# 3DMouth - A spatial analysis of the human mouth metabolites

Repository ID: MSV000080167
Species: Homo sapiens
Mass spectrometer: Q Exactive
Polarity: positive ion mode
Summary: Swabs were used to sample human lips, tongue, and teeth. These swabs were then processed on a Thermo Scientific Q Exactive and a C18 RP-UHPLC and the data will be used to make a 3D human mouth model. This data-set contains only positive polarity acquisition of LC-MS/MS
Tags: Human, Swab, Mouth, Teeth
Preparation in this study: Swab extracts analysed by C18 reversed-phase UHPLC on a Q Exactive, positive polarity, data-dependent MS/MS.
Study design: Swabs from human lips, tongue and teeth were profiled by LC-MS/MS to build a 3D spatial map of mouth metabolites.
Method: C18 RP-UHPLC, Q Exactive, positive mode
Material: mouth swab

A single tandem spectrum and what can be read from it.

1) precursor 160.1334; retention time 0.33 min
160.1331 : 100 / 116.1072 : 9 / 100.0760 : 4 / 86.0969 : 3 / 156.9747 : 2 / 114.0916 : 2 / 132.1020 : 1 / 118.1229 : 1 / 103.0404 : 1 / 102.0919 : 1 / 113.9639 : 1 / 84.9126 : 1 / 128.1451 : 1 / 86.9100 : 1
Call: The ion is C8H18NO2+.
Fragment ions: m/z 86.0969 C5H12N+ (C3H6O2 lost); m/z 100.0760 C5H10NO+ (C3H8O lost); m/z 102.0919 C5H12NO+ (C3H6O lost); m/z 114.0916 C6H12NO+ (C2H6O lost); m/z 116.1072 C6H14NO+ (C2H4O lost); m/z 118.1229 C6H16NO+ (C2H2O lost); m/z 132.1020 C6H14NO2+ (C2H4 lost); m/z 160.1331 C8H18NO2+ (precursor)
